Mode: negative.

{"spectrum_id": "S1", "precursor_mz": 752.5639, "z": "1-", "msms": [[78.9589, 376], [265.9934, 298], [305.2489, 10000, "C20H33O2-"], [446.3014, 385], [464.3147, 1334, "C23H47NO6P-"], [540.6052, 370], [592.3702, 314], [752.5606, 544, "C43H79NO7P- precursor"]]}
Call: Likely formula C43H80NO7P ([M-H]-, ion C43H79NO7P-). Class: Glycerophospholipids.

{"spectrum_id": "S2", "precursor_mz": 857.6800, "z": "1-", "msms": [[78.9587, 2267, "O3P-"], [96.9696, 326], [151.2002, 220], [160.1826, 243], [168.0433, 5083, "C4H11NO4P-"], [318.8332, 244], [484.9763, 326], [531.7662, 266], [797.6579, 10000, "C46H90N2O6P- (C2H4O2 lost)"], [798.6712, 847]]}
Call: SM 42:2;O2, C47H93N2O6P, [M+HCOO]-; sphingomyelin by its class-specific fragments.

{"spectrum_id": "S3", "precursor_mz": 770.5746, "z": "1-", "msms": [[68.0860, 289], [69.9821, 285], [123.0317, 308], [124.9578, 269], [140.0118, 361], [279.2329, 502, "C18H31O2-"], [281.2494, 699, "C18H33O2-"], [283.2640, 2673, "C18H35O2-"], [307.2647, 10000, "C20H35O2-"], [311.2970, 350], [349.8586, 338], [517.2193, 330], [688.8148, 374], [770.5756, 507, "C43H81NO8P- precursor"]]}
Call: PE 18:0_20:2, C43H82NO8P, [M-H]-; phosphatidylethanolamine by its class-specific fragments.

{"spectrum_id": "S4", "precursor_mz": 857.6811, "z": "1-", "msms": [[78.9586, 3584, "O3P-"], [168.0434, 5308, "C4H11NO4P-"], [197.2230, 492], [232.1991, 406], [322.2969, 418], [325.3206, 479], [406.6737, 571], [423.9987, 520], [668.9671, 486], [797.6579, 10000, "C46H90N2O6P- (C2H4O2 lost)"]]}
Call: Fragments are those of a sphingomyelin. Mass fits SM 42:2;O2, C47H93N2O6P, as [M+HCOO]-.

{"spectrum_id": "S5", "precursor_mz": 855.6633, "z": "1-", "msms": [[78.0802, 1241], [78.9587, 5986, "O3P-"], [80.0834, 1210], [125.9568, 2024], [168.0435, 3027, "C4H11NO4P-"], [370.0413, 1869], [420.8838, 1783], [543.8925, 1621], [691.4149, 1688], [713.7998, 1891], [795.6370, 10000, "C46H88N2O6P- (C2H4O2 lost)"]]}
Call: sphingomyelin; SM 42:3;O2; C47H91N2O6P; [M+HCOO]-.

{"spectrum_id": "S6", "precursor_mz": 798.6069, "z": "1-", "msms": [[60.9812, 717], [253.2169, 10000, "C16H29O2-"], [281.2486, 7397, "C18H33O2-"], [283.2646, 1343, "C18H35O2-"], [335.2954, 1448, "C22H39O2-"], [337.3122, 1479, "C22H41O2-"], [359.2889, 1164], [365.3413, 4231], [798.6041, 1742, "C45H85NO8P- precursor"]]}
Call: Likely formula C45H86NO8P ([M-H]-, ion C45H85NO8P-). Class: Glycerophospholipids.

{"spectrum_id": "S7", "precursor_mz": 794.5736, "z": "1-", "msms": [[61.0373, 518], [71.9145, 484], [140.0122, 560, "C2H7NO4P-"], [260.7101, 646], [296.0450, 586], [303.2331, 10000, "C20H31O2-"], [311.2968, 6538, "C20H39O2-"], [427.1635, 544], [445.9857, 611]]}
Call: PE 20:0_20:4, C45H82NO8P, [M-H]-; phosphatidylethanolamine by its class-specific fragments. Chain lengths come from the fragments; sn-positions and double-bond positions are open.

{"spectrum_id": "S8", "precursor_mz": 858.6271, "z": "1-", "msms": [[78.9587, 478, "O3P-"], [125.0136, 335], [168.0437, 521, "C4H11NO4P-"], [218.9549, 327], [224.0696, 534, "C7H15NO5P-"], [253.2179, 1519, "C16H29O2-"], [281.2491, 10000, "C18H33O2-"], [283.2644, 2900, "C18H35O2-"], [307.2650, 6958, "C20H35O2-"], [309.2812, 4456, "C20H37O2-"], [316.0188, 411], [335.2952, 470, "C22H39O2-"], [358.1777, 419], [582.7799, 410], [646.7666, 460], [798.6063, 3645]]}
Call: phosphatidylcholine; PC 38:2; C46H88NO8P; [M+HCOO]-.

{"spectrum_id": "S9", "precursor_mz": 859.6972, "z": "1-", "msms": [[65.0615, 891], [65.0884, 645], [78.9587, 3142, "O3P-"], [85.0021, 646], [95.9595, 695], [96.9696, 1686, "H2O4P-"], [168.0434, 6123, "C4H11NO4P-"], [194.9475, 1614], [313.2970, 822], [389.2262, 985, "C23H34O3P-"], [442.2031, 908], [617.6073, 909], [799.6702, 10000, "C46H92N2O6P- (C2H4O2 lost)"]]}
Call: SM 42:1;O2, C47H95N2O6P, [M+HCOO]-; sphingomyelin by its class-specific fragments. Sum composition; the individual chains are not resolved.

{"spectrum_id": "S10", "precursor_mz": 829.6483, "z": "1-", "msms": [[58.9045, 1044], [63.0035, 1299], [69.8785, 943], [133.8808, 1459], [168.0436, 5859, "C4H11NO4P-"], [208.2253, 1233], [258.9602, 1321], [395.2837, 1392], [487.4960, 1433], [636.3188, 1742], [769.6256, 10000, "C44H86N2O6P- (C2H4O2 lost)"], [825.7403, 1443]]}
Call: SM 40:2;O2, C45H89N2O6P, [M+HCOO]-; sphingomyelin by its class-specific fragments. Sum composition; the individual chains are not resolved.

{"spectrum_id": "S11", "precursor_mz": 844.6126, "z": "1-", "msms": [[58.9010, 268], [78.9588, 3149, "O3P-"], [96.9695, 1085, "H2O4P-"], [128.8643, 272], [137.0233, 299], [152.9959, 7261, "C3H6O5P-"], [184.2348, 284], [253.2175, 1252, "C16H29O2-"], [281.2489, 3669, "C18H33O2-"], [339.3271, 10000, "C22H43O2-"], [367.3592, 3755, "C24H47O2-"], [388.8250, 267], [417.2475, 914], [475.3205, 3398, "C25H48O6P-"], [493.3280, 1597], [503.3510, 1644, "C27H52O6P-"], [521.3637, 409], [687.2755, 290], [757.5791, 5425], [844.6135, 425, "C46H87NO10P- precursor"]]}
Call: Lipid: PS 40:1 (C46H88NO10P, [M-H]-).

{"spectrum_id": "S12", "precursor_mz": 796.5894, "z": "1-", "msms": [[55.9141, 339], [95.9120, 367], [106.1240, 394], [140.0126, 433, "C2H7NO4P-"], [248.3000, 450], [253.2170, 715, "C16H29O2-"], [279.2327, 3459, "C18H31O2-"], [281.2493, 3630, "C18H33O2-"], [307.2647, 10000, "C20H35O2-"], [309.2808, 4395, "C20H37O2-"], [315.3841, 400], [331.0561, 412], [335.2947, 676, "C22H39O2-"], [337.3112, 617, "C22H41O2-"], [419.1084, 382], [461.9953, 388], [506.9368, 449], [791.4869, 458], [796.5865, 684, "C45H83NO8P- precursor"]]}
Call: Level 3: PE 20:1_20:2 | C45H84NO8P | [M-H]-. Double-bond positions are not determined.

{"spectrum_id": "S13", "precursor_mz": 265.1486, "z": "1-", "msms": [[63.0724, 73], [63.9670, 89], [96.9601, 2751, "HO4S-"], [108.8882, 83], [141.8418, 79], [153.8497, 84], [226.0512, 86], [265.1480, 10000, "C12H25O4S- precursor"]]}
Call: Likely formula C12H26O4S ([M-H]-, ion C12H25O4S-). Class: Organic sulfuric acids and derivatives.
Possible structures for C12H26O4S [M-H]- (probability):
  Dodecyl sulfate, CCCCCCCCCCCCOS(=O)(=O)O, p=30%
  dodecan-5-yl hydrogen sulfate, CCCCCCCC(CCCC)OS(=O)(=O)O, p=4%
  dodecan-4-yl hydrogen sulfate, CCCCCCCCC(CCC)OS(=O)(=O)O, p=4%
  other, p=62%

{"spectrum_id": "S14", "precursor_mz": 822.6059, "z": "1-", "msms": [[260.9844, 586], [303.2330, 10000, "C20H31O2-"], [339.3260, 5190, "C22H43O2-"], [536.3778, 667]]}
Call: Likely formula C47H86NO8P ([M-H]-, ion C47H85NO8P-). Class: Glycerophospholipids.

{"spectrum_id": "S15", "precursor_mz": 744.5588, "z": "1-", "msms": [[79.9821, 587], [281.2490, 10000, "C18H33O2-"], [283.2639, 3608, "C18H35O2-"], [585.7030, 885]]}
Call: Likely formula C41H80NO8P ([M-H]-, ion C41H79NO8P-). Class: Glycerophospholipids.

{"spectrum_id": "S16", "precursor_mz": 816.5805, "z": "1-", "msms": [[78.9587, 2164, "O3P-"], [96.9695, 1133, "H2O4P-"], [152.9960, 7915, "C3H6O5P-"], [184.2230, 925], [253.2178, 2440, "C16H29O2-"], [279.2319, 1555], [281.2474, 2869], [311.2954, 4236, "C20H39O2-"], [339.3270, 10000, "C22H43O2-"], [475.3175, 2148], [543.9373, 1311], [729.5479, 4001]]}
Call: Fragments are those of a phosphatidylserine. Mass fits PS 38:1, C44H84NO10P, as [M-H]-. Sum composition; the individual chains are not resolved.

{"spectrum_id": "S17", "precursor_mz": 752.5642, "z": "1-", "msms": [[78.9587, 230], [140.0114, 247], [196.0378, 327], [261.2594, 236], [305.2491, 10000, "C20H33O2-"], [306.2520, 352], [333.2789, 242], [446.3040, 381], [464.3151, 1155, "C23H47NO6P-"], [752.5655, 674, "C43H79NO7P- precursor"]]}
Call: Ion formula C43H79NO7P-; adduct and structure open. Class: Glycerophospholipids.

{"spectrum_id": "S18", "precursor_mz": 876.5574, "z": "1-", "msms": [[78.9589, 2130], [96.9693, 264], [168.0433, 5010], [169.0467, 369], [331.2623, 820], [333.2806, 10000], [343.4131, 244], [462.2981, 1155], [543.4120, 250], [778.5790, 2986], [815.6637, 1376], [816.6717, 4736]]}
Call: Unknown.

{"spectrum_id": "S19", "precursor_mz": 265.1486, "z": "1-", "msms": [[56.8905, 64], [67.9748, 66], [75.0101, 73], [96.9601, 2876, "HO4S-"], [127.8784, 86], [240.7915, 84], [265.1481, 10000, "C12H25O4S- precursor"]]}
Call: Likely formula C12H26O4S ([M-H]-, ion C12H25O4S-). Class: Organic sulfuric acids and derivatives.
Possible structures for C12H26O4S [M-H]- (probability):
  Dodecyl sulfate, CCCCCCCCCCCCOS(=O)(=O)O, p=30%
  dodecan-5-yl hydrogen sulfate, CCCCCCCC(CCCC)OS(=O)(=O)O, p=4%
  dodecan-4-yl hydrogen sulfate, CCCCCCCCC(CCC)OS(=O)(=O)O, p=3%
  other, p=63%

{"spectrum_id": "S20", "precursor_mz": 728.5632, "z": "1-", "msms": [[53.0165, 239], [236.8143, 290], [263.9813, 276], [281.2489, 10000, "C18H33O2-"], [464.3182, 457], [717.0793, 342], [728.5582, 708, "C41H79NO7P- precursor"]]}
Call: Likely formula C41H80NO7P ([M-H]-, ion C41H79NO7P-). Class: Glycerophospholipids.

{"spectrum_id": "S21", "precursor_mz": 872.6432, "z": "1-", "msms": [[78.9587, 2285, "O3P-"], [152.9959, 5225, "C3H6O5P-"], [162.0650, 335], [281.2489, 3325, "C18H33O2-"], [367.3580, 10000, "C24H47O2-"], [417.2396, 593], [503.3506, 3584, "C27H52O6P-"], [521.3615, 748, "C27H54O7P-"], [542.2131, 407], [785.6104, 3992], [848.4951, 424]]}
Call: phosphatidylserine; PS 18:1_24:0; C48H92NO10P; [M-H]-.

{"spectrum_id": "S22", "precursor_mz": 726.5476, "z": "1-", "msms": [[54.0644, 384], [54.9222, 432], [106.1430, 506], [130.0723, 467], [279.2333, 10000, "C18H31O2-"], [281.2481, 513, "C18H33O2-"], [292.2090, 432], [307.2653, 490, "C20H35O2-"], [314.2488, 580, "C21H32NO-"], [372.0281, 542], [381.2922, 466], [410.1745, 498], [464.3155, 684, "C23H47NO6P-"], [595.8013, 570]]}
Call: Likely formula C41H78NO7P ([M-H]-, ion C41H77NO7P-). Class: Glycerophospholipids.

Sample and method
Source: Homo sapiens
MS platform: Thermo Q Exactive Orbitrap
Study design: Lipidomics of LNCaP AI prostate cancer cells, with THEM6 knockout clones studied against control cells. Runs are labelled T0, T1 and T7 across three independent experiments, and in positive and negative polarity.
Sample: strain: LNCaP AI; extract: butanol-methanol (1:1); method: negative polarity, reversed-phase C18; material: LNCaP AI cells; chromatography: Reversed phase; Acquity CSH C18 (100 x 2.1mm, 1.7um)
Project: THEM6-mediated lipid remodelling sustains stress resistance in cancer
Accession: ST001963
